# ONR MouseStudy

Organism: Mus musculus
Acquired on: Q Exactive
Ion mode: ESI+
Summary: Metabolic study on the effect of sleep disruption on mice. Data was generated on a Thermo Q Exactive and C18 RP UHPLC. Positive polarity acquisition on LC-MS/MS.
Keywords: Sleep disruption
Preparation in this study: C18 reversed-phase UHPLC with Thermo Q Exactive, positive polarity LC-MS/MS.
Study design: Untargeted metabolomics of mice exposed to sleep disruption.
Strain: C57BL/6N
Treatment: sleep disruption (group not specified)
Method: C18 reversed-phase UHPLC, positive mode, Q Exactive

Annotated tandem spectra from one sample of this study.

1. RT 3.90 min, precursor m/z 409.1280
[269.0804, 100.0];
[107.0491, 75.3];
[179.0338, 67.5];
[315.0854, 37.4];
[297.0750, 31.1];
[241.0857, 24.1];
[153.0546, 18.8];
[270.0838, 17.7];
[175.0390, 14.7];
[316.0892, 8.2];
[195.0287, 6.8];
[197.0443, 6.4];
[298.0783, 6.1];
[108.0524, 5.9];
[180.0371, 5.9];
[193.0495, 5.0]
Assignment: Likely formula C23H20O7 ([M+H]+, ion C23H21O7+). Likely class: Diarylheptanoids. (p = 0.98).
Structure candidates for C23H20O7 [M+H]+, most likely first: CC(c1ccc(O)cc1)c1c(O)cc2c(c1O)C(=O)C(O)C(c1ccc(O)cc1)O2 15% | not listed 85%
Annotated peaks: m/z 315.0854 C17H15O6+ (C6H6O lost) | m/z 297.0750 C17H13O5+ (C6H8O2 lost) | m/z 269.0804 C16H13O4+ (C7H8O3 lost) | m/z 241.0857 C15H13O3+ (C8H8O4 lost) | m/z 197.0443 C9H9O5+ | m/z 195.0287 C9H7O5+ | m/z 193.0495 C10H9O4+ | m/z 179.0338 C9H7O4+ | m/z 175.0390 C10H7O3+ | m/z 153.0546 C8H9O3+ | m/z 107.0491 C7H7O+

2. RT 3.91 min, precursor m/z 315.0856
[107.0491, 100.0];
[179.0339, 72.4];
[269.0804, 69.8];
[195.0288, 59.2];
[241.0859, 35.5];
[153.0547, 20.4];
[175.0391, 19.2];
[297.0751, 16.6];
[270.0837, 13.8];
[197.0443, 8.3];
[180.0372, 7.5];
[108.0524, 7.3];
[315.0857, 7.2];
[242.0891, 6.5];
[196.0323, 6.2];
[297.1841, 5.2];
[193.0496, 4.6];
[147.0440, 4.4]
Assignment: Ion formula C17H15O6+; adduct and structure open. (p = 0.99) May be an in-source fragment of 1.
Annotated peaks: m/z 315.0857 C17H15O6+ precursor | m/z 297.0751 C17H13O5+ (H2O lost) | m/z 269.0804 C16H13O4+ (CH2O2 lost) | m/z 241.0859 C15H13O3+ (C2H2O3 lost) | m/z 197.0443 C9H9O5+ (C8H6O lost) | m/z 195.0288 C9H7O5+ (C8H8O lost) | m/z 193.0496 C10H9O4+ (C7H6O2 lost) | m/z 179.0339 C9H7O4+ (C8H8O2 lost) | m/z 175.0391 C10H7O3+ (C7H8O3 lost) | m/z 153.0547 C8H9O3+ (C9H6O3 lost) | m/z 107.0491 C7H7O+

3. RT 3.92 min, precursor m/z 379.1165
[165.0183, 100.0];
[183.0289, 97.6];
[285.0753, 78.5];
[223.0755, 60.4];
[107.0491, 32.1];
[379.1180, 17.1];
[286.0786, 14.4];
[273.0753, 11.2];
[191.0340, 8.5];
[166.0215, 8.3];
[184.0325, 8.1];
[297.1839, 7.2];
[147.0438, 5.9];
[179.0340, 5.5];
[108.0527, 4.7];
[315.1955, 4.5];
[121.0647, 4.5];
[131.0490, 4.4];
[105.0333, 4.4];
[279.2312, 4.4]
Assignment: Likely formula C22H18O6 ([M+H]+, ion C22H19O6+). Likely class: Diarylheptanoids. (p = 0.96).
Structure candidates for C22H18O6 [M+H]+, most likely first: Phelligrin A, O=C1CC(c2ccc(O)cc2)Oc2cc(O)c(Cc3ccccc3O)c(O)c21 9% | O=C1CC(c2ccc(O)cc2)Oc2c(Cc3ccccc3O)c(O)cc(O)c21 (in silico) 4% | not listed 87%
Annotated peaks: m/z 379.1180 C22H19O6+ precursor | m/z 285.0753 C16H13O5+ (C6H6O lost) | m/z 273.0753 C15H13O5+ (C7H6O lost) | m/z 223.0755 C15H11O2+ (C7H8O4 lost) | m/z 191.0340 C10H7O4+ (C12H12O2 lost) | m/z 183.0289 C8H7O5+ (C14H12O lost) | m/z 179.0340 C9H7O4+ | m/z 165.0183 C8H5O4+ | m/z 131.0490 C9H7O+ | m/z 121.0647 C8H9O+ | m/z 107.0491 C7H7O+ | m/z 105.0333 C7H5O+

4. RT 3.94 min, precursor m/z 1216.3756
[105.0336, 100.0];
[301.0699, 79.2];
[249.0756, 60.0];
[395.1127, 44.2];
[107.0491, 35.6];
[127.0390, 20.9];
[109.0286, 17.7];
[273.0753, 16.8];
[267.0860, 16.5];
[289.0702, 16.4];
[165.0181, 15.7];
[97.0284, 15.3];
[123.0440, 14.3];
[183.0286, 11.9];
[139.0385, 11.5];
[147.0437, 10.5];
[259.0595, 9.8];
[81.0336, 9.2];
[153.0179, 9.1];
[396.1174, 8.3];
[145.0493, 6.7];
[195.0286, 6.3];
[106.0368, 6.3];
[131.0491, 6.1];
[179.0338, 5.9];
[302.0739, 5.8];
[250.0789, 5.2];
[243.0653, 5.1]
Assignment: Not annotated.

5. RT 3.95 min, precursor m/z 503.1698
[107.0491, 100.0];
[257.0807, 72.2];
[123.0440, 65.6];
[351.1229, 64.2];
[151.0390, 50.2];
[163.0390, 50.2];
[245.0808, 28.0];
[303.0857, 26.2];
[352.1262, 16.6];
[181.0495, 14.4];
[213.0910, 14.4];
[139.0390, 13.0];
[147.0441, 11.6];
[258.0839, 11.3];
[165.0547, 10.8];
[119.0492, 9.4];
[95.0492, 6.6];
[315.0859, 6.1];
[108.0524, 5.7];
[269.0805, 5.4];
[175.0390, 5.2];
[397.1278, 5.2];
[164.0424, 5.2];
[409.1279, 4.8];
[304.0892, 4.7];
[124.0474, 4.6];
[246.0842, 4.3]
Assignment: Likely formula C29H26O8 ([M+H]+, ion C29H27O8+). Likely class: Diarylheptanoids. (p = 0.95).
Annotated peaks: m/z 409.1279 C23H21O7+ (C6H6O lost) | m/z 397.1278 C22H21O7+ (C7H6O lost) | m/z 351.1229 C21H19O5+ (C8H8O3 lost) | m/z 315.0859 C17H15O6+ (C12H12O2 lost) | m/z 303.0857 C16H15O6+ | m/z 269.0805 C16H13O4+ | m/z 257.0807 C15H13O4+ | m/z 245.0808 C14H13O4+ | m/z 213.0910 C14H13O2+ | m/z 181.0495 C9H9O4+ | m/z 175.0390 C10H7O3+ | m/z 165.0547 C9H9O3+ | m/z 163.0390 C9H7O3+ | m/z 151.0390 C8H7O3+ | m/z 139.0390 C7H7O3+ | m/z 123.0440 C7H7O2+ | m/z 119.0492 C8H7O+ | m/z 107.0491 C7H7O+ | m/z 95.0492 C6H7O+

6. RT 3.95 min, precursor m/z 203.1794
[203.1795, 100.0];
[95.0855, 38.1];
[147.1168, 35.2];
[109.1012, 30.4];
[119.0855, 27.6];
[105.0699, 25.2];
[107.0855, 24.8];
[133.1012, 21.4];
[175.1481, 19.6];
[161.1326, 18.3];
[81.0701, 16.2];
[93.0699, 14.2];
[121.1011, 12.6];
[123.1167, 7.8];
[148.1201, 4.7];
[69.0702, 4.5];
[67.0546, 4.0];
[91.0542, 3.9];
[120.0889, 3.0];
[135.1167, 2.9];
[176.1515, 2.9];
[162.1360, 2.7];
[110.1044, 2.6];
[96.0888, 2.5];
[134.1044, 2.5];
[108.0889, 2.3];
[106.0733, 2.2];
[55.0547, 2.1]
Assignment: Ion formula C15H23+; adduct and structure open. (p = 1.00).
Annotated peaks: m/z 203.1795 C15H23+ precursor | m/z 175.1481 C13H19+ (C2H4 lost) | m/z 161.1326 C12H17+ (C3H6 lost) | m/z 147.1168 C11H15+ (C4H8 lost) | m/z 135.1167 C10H15+ (C5H8 lost) | m/z 133.1012 C10H13+ (C5H10 lost) | m/z 123.1167 C9H15+ (C6H8 lost) | m/z 121.1011 C9H13+ (C6H10 lost) | m/z 119.0855 C9H11+ (C6H12 lost) | m/z 109.1012 C8H13+ (C7H10 lost) | m/z 107.0855 C8H11+ (C7H12 lost) | m/z 105.0699 C8H9+ (C7H14 lost) | m/z 95.0855 C7H11+ (C8H12 lost) | m/z 93.0699 C7H9+ (C8H14 lost) | m/z 91.0542 C7H7+ (C8H16 lost) | m/z 81.0701 C6H9+ (C9H14 lost) | m/z 69.0702 C5H9+ (C10H14 lost) | m/z 67.0546 C5H7+ (C10H16 lost) | m/z 55.0547 C4H7+ (C11H16 lost)

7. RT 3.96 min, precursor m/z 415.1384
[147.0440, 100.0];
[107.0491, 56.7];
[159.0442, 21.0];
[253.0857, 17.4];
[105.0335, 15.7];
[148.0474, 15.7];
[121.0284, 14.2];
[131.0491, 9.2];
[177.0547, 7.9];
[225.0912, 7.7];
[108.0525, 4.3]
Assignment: Ion formula C22H23O8+; adduct and structure open. (p = 0.98).
Annotated peaks: m/z 253.0857 C16H13O3+ (C6H10O5 lost) | m/z 225.0912 C15H13O2+ (C7H10O6 lost) | m/z 177.0547 C10H9O3+ | m/z 159.0442 C10H7O2+ | m/z 131.0491 C9H7O+ | m/z 121.0284 C7H5O2+ | m/z 107.0491 C7H7O+ | m/z 105.0335 C7H5O+

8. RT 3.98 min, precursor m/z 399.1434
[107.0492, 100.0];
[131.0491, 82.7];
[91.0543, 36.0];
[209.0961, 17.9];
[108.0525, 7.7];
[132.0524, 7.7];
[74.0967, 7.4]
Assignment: Likely formula C22H22O7 ([M+H]+, ion C22H23O7+). (p = 0.81).
Annotated peaks: m/z 209.0961 C15H13O+ (C7H10O6 lost) | m/z 131.0491 C9H7O+ | m/z 107.0492 C7H7O+ | m/z 91.0543 C7H7+

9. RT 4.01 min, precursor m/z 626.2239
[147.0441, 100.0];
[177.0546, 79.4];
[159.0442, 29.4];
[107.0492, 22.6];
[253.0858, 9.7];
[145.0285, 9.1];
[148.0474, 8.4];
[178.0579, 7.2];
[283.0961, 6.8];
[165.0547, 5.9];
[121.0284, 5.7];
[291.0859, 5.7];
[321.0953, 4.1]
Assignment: Likely formula C32H32O12 ([M+NH4]+, ion C32H36NO12+). (p = 0.98).
Annotated peaks: m/z 321.0953 C16H17O7+ | m/z 291.0859 C15H15O6+ | m/z 283.0961 C17H15O4+ | m/z 253.0858 C16H13O3+ | m/z 177.0546 C10H9O3+ | m/z 165.0547 C9H9O3+ | m/z 159.0442 C10H7O2+ | m/z 145.0285 C9H5O2+ | m/z 121.0284 C7H5O2+ | m/z 107.0492 C7H7O+

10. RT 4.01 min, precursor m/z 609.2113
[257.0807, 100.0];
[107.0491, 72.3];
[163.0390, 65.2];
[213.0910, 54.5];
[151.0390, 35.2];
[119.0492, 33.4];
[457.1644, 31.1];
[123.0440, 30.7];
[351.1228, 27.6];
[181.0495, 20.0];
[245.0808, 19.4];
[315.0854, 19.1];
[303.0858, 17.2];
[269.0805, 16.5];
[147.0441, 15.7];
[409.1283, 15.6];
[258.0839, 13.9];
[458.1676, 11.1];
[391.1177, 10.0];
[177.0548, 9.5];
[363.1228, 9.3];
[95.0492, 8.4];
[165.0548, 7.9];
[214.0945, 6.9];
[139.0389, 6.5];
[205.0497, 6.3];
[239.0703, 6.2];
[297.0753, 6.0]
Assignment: Likely formula C36H32O9 ([M+H]+, ion C36H33O9+). (p = 0.93).
Annotated peaks: m/z 457.1644 C28H25O6+ (C8H8O3 lost) | m/z 409.1283 C23H21O7+ | m/z 391.1177 C23H19O6+ | m/z 363.1228 C22H19O5+ | m/z 351.1228 C21H19O5+ | m/z 315.0854 C17H15O6+ | m/z 303.0858 C16H15O6+ | m/z 297.0753 C17H13O5+ | m/z 269.0805 C16H13O4+ | m/z 257.0807 C15H13O4+ | m/z 245.0808 C14H13O4+ | m/z 239.0703 C15H11O3+ | m/z 213.0910 C14H13O2+ | m/z 205.0497 C11H9O4+ | m/z 181.0495 C9H9O4+ | m/z 177.0548 C10H9O3+ | m/z 165.0548 C9H9O3+ | m/z 163.0390 C9H7O3+ | m/z 151.0390 C8H7O3+ | m/z 139.0389 C7H7O3+ | m/z 123.0440 C7H7O2+ | m/z 119.0492 C8H7O+ | m/z 107.0491 C7H7O+ | m/z 95.0492 C6H7O+

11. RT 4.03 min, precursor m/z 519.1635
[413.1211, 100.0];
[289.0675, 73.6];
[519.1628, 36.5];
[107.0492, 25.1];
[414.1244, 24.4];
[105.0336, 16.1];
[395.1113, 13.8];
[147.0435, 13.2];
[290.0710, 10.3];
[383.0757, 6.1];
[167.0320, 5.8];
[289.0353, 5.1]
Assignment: Likely formula C27H28O9 ([M+Na]+, ion C27H28NaO9+). Another ion of the same compound would help confirm this. (p = 0.91).
Annotated peaks: m/z 519.1628 C27H28NaO9+ precursor | m/z 289.0675 C13H14NaO6+ | m/z 289.0353 C14H9O7+ | m/z 167.0320 C6H8NaO4+ | m/z 107.0492 C7H7O+ | m/z 105.0336 C7H5O+

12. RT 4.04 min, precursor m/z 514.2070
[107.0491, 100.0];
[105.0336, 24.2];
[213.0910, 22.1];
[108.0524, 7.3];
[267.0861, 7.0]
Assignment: Likely formula C27H28O9 ([M+NH4]+, ion C27H32NO9+). Likely class: Organooxygen compounds. (p = 0.98).
Annotated peaks: m/z 267.0861 C13H15O6+ | m/z 213.0910 C14H13O2+ | m/z 107.0491 C7H7O+ | m/z 105.0336 C7H5O+
